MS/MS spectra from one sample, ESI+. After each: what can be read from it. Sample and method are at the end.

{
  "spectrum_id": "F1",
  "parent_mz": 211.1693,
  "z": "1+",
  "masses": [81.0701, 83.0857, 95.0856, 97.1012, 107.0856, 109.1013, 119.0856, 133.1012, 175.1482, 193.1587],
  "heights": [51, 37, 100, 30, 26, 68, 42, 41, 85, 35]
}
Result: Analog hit: 3-hydroxylauric acid | CCCCCCCCCC(O)CC(=O)O | [M+H-H2O]+ | delta +12.0000 | +C. Ion formula C13H23O2+. Treat the relationship as a lead only. Elutes at 9.4 min.
Assigned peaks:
- 193.1587: C13H21O+ loss of H2O
- 175.1482: C13H19+ loss of 2 H2O
- 133.1012: C10H13+ loss of C3H10O2
- 109.1013: C8H13+
- 107.0856: C8H11+
- 97.1012: C7H13+
- 95.0856: C7H11+
- 83.0857: C6H11+
- 81.0701: C6H9+

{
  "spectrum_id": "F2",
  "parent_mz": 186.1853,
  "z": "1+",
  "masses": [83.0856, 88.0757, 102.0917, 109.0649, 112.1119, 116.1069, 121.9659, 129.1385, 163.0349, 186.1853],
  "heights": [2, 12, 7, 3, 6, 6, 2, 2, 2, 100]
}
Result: Likely formula C11H23NO ([M+H]+, ion C11H24NO+). Confidence 0.90. Elutes at 9.7 min.
Chance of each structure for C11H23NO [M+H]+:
- undecanamide, CCCCCCCCCCC(N)=O: 0.49
- other: 0.51
Assigned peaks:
- 186.1853: C11H24NO+ (precursor)
- 116.1069: C6H14NO+ loss of C5H10
- 112.1119: C7H14N+ loss of C4H10O
- 102.0917: C5H12NO+ loss of C6H12
- 88.0757: C4H10NO+ loss of C7H14
- 83.0856: C6H11+

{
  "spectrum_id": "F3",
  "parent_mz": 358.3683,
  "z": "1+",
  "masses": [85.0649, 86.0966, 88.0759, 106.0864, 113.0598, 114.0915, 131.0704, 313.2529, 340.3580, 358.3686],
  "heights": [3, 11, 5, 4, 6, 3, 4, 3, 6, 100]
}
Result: Ion formula C22H48NO2+; adduct and structure open. Confidence 0.92. Elutes at 10.8 min.
Assigned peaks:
- 358.3686: C22H48NO2+ (precursor)
- 340.3580: C22H46NO+ loss of H2O
- 114.0915: C6H12NO+
- 106.0864: C4H12NO2+
- 88.0759: C4H10NO+
- 86.0966: C5H12N+
- 85.0649: C5H9O+

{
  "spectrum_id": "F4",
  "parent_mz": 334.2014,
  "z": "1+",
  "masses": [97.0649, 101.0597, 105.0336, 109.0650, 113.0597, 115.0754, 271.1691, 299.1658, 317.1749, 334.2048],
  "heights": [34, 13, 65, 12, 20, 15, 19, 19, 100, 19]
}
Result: Ion formula C19H28NO4+; adduct and structure open. Confidence 1.00. Elutes at 9.5 min.
Assigned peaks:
- 334.2048: C19H28NO4+ (precursor)
- 317.1749: C19H25O4+ loss of NH3
- 271.1691: C18H23O2+ loss of CH5NO2
- 115.0754: C6H11O2+
- 113.0597: C6H9O2+
- 109.0650: C7H9O+
- 105.0336: C7H5O+
- 101.0597: C5H9O2+
- 97.0649: C6H9O+

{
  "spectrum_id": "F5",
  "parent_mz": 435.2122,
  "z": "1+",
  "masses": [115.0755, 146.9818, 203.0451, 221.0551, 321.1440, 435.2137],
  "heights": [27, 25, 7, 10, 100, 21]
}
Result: Likely formula C18H37O8P ([M+Na]+, ion C18H37NaO8P+). Likely class: Organic phosphoric acids and derivatives. Confidence 0.95. Elutes at 10.2 min.
Chance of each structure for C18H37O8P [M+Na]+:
- bis(2-butoxyethyl) 2-(4-oxobutoxy)ethyl phosphate, CCCCOCCOP(=O)(OCCOCCCC)OCCOCCCC=O: 0.11
- CCCCOCCOP(=O)(OCCOCCCC)OCCOC(=O)CCC (in silico): 0.08
- CCCCOCCOP(=O)(OCCOCCCC)OCCOC(=O)C(C)C (in silico): 0.03
- other: 0.78
Assigned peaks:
- 435.2137: C18H37NaO8P+ (precursor)
- 321.1440: C12H27NaO6P+
- 221.0551: C6H15NaO5P+
- 203.0451: C6H13NaO4P+
- 146.9818: C2H5NaO4P+
- 115.0755: C6H11O2+

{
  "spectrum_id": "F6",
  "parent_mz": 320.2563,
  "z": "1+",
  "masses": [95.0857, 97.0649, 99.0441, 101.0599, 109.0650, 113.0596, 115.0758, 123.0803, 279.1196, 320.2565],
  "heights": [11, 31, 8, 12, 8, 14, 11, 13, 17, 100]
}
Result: Ion formula C18H35NNaO2+; adduct and structure open. Likely class: Fatty Acyls. This ion alone may not settle the call. Confidence 0.97. Elutes at 10.5 min.
Assigned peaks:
- 320.2565: C18H35NNaO2+ (precursor)
- 123.0803: C8H11O+
- 115.0758: C6H11O2+
- 113.0596: C6H9O2+
- 109.0650: C7H9O+
- 101.0599: C5H9O2+
- 99.0441: C5H7O2+
- 97.0649: C6H9O+
- 95.0857: C7H11+

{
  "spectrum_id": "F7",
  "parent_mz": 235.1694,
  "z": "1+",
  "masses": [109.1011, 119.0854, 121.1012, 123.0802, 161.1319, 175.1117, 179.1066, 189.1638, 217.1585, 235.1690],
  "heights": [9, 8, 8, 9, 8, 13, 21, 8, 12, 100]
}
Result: Ion formula C15H23O2+; adduct and structure open. Confidence 1.00. Elutes at 10.4 min.
Assigned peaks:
- 235.1690: C15H23O2+ (precursor)
- 217.1585: C15H21O+ loss of H2O
- 189.1638: C14H21+ loss of CH2O2
- 179.1066: C11H15O2+ loss of C4H8
- 175.1117: C12H15O+ loss of C3H8O
- 161.1319: C12H17+ loss of C3H6O2
- 123.0802: C8H11O+
- 121.1012: C9H13+
- 119.0854: C9H11+
- 109.1011: C8H13+

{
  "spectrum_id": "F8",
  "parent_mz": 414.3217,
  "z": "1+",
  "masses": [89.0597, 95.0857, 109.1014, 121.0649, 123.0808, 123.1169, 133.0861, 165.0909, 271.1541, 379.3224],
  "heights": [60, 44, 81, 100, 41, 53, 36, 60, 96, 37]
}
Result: Ion formula C23H44NO5+; adduct and structure open. Confidence 0.98. Elutes at 10.8 min.
Assigned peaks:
- 271.1541: C14H23O5+
- 165.0909: C10H13O2+
- 123.1169: C9H15+
- 123.0808: C8H11O+
- 121.0649: C8H9O+
- 109.1014: C8H13+
- 95.0857: C7H11+

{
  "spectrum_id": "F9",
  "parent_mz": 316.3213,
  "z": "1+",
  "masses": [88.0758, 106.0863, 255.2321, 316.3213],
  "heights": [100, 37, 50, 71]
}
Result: Ion formula C19H42NO2+; adduct and structure open. Likely class: Fatty Acyls. Confidence 0.99. Elutes at 9.9 min.

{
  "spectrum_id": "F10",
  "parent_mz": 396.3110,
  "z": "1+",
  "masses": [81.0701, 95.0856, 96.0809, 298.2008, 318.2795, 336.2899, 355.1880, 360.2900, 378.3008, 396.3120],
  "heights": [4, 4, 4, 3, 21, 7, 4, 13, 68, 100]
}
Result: Ion formula C23H42NO4+; adduct and structure open. Confidence 1.00. Elutes at 9.7 min.
Assigned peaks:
- 396.3120: C23H42NO4+ (precursor)
- 378.3008: C23H40NO3+ loss of H2O
- 360.2900: C23H38NO2+ loss of 2 H2O
- 336.2899: C21H38NO2+ loss of C2H4O2
- 318.2795: C21H36NO+ loss of C2H6O3
- 298.2008: C16H28NO4+ loss of C7H14
- 96.0809: C6H10N+
- 95.0856: C7H11+
- 81.0701: C6H9+

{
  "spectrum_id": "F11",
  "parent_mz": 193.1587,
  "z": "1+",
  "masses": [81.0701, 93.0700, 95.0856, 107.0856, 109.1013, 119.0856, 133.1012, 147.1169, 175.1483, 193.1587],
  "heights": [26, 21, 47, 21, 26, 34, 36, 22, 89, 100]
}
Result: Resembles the [M+H]+ spectrum of b-Caryophyllene oxide (C=C1CCC2OC2(C)CCC2C1CC2(C)C, m/z 221.1900); the precursor differs by -C2H4. Likely C13H20O, observed as [M+H]+. The scaffold is a hypothesis. Elutes at 9.4 min.
Assigned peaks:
- 193.1587: C13H21O+ (precursor)
- 175.1483: C13H19+ loss of H2O
- 147.1169: C11H15+ loss of C2H6O
- 133.1012: C10H13+ loss of C3H8O
- 119.0856: C9H11+ loss of C4H10O
- 109.1013: C8H13+ loss of C5H8O
- 107.0856: C8H11+ loss of C5H10O
- 95.0856: C7H11+ loss of C6H10O
- 93.0700: C7H9+
- 81.0701: C6H9+

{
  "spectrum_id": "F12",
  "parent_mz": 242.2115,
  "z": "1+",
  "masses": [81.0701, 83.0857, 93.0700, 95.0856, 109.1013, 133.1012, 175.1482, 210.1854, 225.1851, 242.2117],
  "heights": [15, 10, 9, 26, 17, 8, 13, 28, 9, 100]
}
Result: Ion formula C14H28NO2+; adduct and structure open. Confidence 1.00. Elutes at 9.4 min.
Assigned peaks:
- 242.2117: C14H28NO2+ (precursor)
- 225.1851: C14H25O2+ loss of NH3
- 210.1854: C13H24NO+ loss of CH4O
- 175.1482: C13H19+ loss of CH9NO2
- 133.1012: C10H13+
- 109.1013: C8H13+
- 95.0856: C7H11+
- 93.0700: C7H9+
- 83.0857: C6H11+
- 81.0701: C6H9+

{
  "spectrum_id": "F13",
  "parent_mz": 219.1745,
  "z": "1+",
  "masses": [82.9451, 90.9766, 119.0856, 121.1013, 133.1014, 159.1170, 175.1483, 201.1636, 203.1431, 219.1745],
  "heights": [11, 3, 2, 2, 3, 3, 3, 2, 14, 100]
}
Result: Ion formula C15H23O+; adduct and structure open. Confidence 1.00. Elutes at 10.6 min.
Chance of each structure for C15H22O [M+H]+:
- Nootkatone, C=C(C)C1CCC2=CC(=O)CC(C)C2(C)C1: 0.20
- alpha-Cyperone, C=C(C)C1CCC2(C)CCC(=O)C(C)=C2C1: 0.04
- other: 0.76
Assigned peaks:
- 219.1745: C15H23O+ (precursor)
- 203.1431: C14H19O+ loss of CH4
- 201.1636: C15H21+ loss of H2O
- 175.1483: C13H19+ loss of C2H4O
- 159.1170: C12H15+ loss of C3H8O
- 133.1014: C10H13+ loss of C5H10O
- 121.1013: C9H13+ loss of C6H10O
- 119.0856: C9H11+

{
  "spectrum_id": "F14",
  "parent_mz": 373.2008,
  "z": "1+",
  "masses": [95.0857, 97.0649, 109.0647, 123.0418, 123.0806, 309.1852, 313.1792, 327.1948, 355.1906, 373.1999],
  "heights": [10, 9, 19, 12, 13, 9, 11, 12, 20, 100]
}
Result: Ion formula C22H29O5+; adduct and structure open. Confidence 0.99. Elutes at 9.2 min.
Assigned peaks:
- 373.1999: C22H29O5+ (precursor)
- 355.1906: C22H27O4+ loss of H2O
- 327.1948: C21H27O3+ loss of CH2O2
- 313.1792: C20H25O3+ loss of C2H4O2
- 309.1852: C21H25O2+ loss of CH2O2 + H2O
- 123.0806: C8H11O+
- 109.0647: C7H9O+
- 97.0649: C6H9O+
- 95.0857: C7H11+

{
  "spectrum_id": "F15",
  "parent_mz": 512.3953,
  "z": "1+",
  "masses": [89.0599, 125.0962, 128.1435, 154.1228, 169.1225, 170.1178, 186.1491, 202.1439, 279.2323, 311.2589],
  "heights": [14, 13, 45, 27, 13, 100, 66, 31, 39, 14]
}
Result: Ion formula C29H54NO6+; adduct and structure open. Confidence 0.97. Elutes at 10.8 min.
Assigned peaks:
- 311.2589: C19H35O3+
- 279.2323: C18H31O2+
- 202.1439: C10H20NO3+
- 186.1491: C10H20NO2+
- 170.1178: C9H16NO2+
- 169.1225: C10H17O2+
- 154.1228: C9H16NO+
- 128.1435: C8H18N+
- 125.0962: C8H13O+

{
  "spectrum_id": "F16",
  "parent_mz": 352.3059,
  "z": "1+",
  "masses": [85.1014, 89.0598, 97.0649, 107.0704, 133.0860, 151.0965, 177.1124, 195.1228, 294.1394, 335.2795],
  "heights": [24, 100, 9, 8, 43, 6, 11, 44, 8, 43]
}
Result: Likely formula C18H38O5 ([M+NH4]+, ion C18H42NO5+). Likely class: Organooxygen compounds. Confidence 0.96. Elutes at 10.4 min.
Chance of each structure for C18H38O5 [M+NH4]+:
- 2-[2-[2-(2-decoxyethoxy)ethoxy]ethoxy]ethanol, CCCCCCCCCCOCCOCCOCCOCCO: 0.37
- 2-[2-[2-[2-(8-methylnonoxy)ethoxy]ethoxy]ethoxy]ethanol, CC(C)CCCCCCCOCCOCCOCCOCCO: 0.05
- other: 0.58
Assigned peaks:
- 335.2795: C18H39O5+ loss of NH3
- 195.1228: C8H19O5+
- 151.0965: C6H15O4+
- 107.0704: C4H11O3+
- 97.0649: C6H9O+
- 85.1014: C6H13+

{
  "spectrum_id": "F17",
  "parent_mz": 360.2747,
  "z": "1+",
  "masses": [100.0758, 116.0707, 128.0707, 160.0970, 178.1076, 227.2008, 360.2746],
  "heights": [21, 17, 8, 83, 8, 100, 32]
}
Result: Ion formula C19H38NO5+; adduct and structure open. Confidence 0.98. Elutes at 9.9 min.
Assigned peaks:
- 360.2746: C19H38NO5+ (precursor)
- 227.2008: C14H27O2+
- 178.1076: C7H16NO4+
- 160.0970: C7H14NO3+
- 128.0707: C6H10NO2+
- 116.0707: C5H10NO2+
- 100.0758: C5H10NO+

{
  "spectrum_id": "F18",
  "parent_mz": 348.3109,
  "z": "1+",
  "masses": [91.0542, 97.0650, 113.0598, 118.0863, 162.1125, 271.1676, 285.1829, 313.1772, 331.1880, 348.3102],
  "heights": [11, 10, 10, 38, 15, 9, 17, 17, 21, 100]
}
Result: Likely formula C19H41NO4 ([M+H]+, ion C19H42NO4+). Confidence 0.91. Elutes at 9.5 min.
Chance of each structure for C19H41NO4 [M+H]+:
- 1-[bis(2-hydroxyethyl)amino]-3-dodecoxypropan-2-ol, CCCCCCCCCCCCOCC(O)CN(CCO)CCO: 0.21
- other: 0.79
Assigned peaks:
- 348.3102: C19H42NO4+ (precursor)
- 162.1125: C7H16NO3+
- 118.0863: C5H12NO2+
- 113.0598: C6H9O2+
- 97.0650: C6H9O+
- 91.0542: C7H7+

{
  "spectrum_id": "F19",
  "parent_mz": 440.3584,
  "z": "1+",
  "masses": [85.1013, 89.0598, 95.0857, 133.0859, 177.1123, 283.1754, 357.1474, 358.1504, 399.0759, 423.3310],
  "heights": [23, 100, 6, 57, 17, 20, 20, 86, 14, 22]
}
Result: Likely formula C22H46O7 ([M+NH4]+, ion C22H50NO7+). Likely class: Organooxygen compounds. Confidence 0.97. Elutes at 10.4 min.
Chance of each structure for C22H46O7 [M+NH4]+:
- CCCCCCCCCCOCCOCCOCCOCCOCCOCCO: 0.48
- CC(C)CCCCCCCOCCOCCOCCOCCOCCOCCO: 0.05
- other: 0.47
Assigned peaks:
- 423.3310: C22H47O7+ loss of NH3
- 283.1754: C12H27O7+
- 177.1123: C8H17O4+
- 133.0859: C6H13O3+
- 95.0857: C7H11+
- 89.0598: C4H9O2+
- 85.1013: C6H13+

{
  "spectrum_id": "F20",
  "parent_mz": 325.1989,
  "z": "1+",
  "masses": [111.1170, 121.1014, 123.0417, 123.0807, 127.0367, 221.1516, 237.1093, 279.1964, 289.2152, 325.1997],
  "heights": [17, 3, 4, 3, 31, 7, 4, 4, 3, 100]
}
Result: Likely formula C16H30O5 ([M+Na]+, ion C16H30NaO5+). Confidence 0.94. Elutes at 10.0 min.
Assigned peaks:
- 325.1997: C16H30NaO5+ (precursor)
- 237.1093: C11H18NaO4+ loss of C5H12O
- 221.1516: C12H22NaO2+
- 127.0367: C4H8NaO3+
- 123.0807: C8H11O+
- 123.0417: C5H8NaO2+
- 121.1014: C9H13+
- 111.1170: C8H15+

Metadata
Source given for the study: environmental samples
Mass spectrometer: Q Exactive
Material: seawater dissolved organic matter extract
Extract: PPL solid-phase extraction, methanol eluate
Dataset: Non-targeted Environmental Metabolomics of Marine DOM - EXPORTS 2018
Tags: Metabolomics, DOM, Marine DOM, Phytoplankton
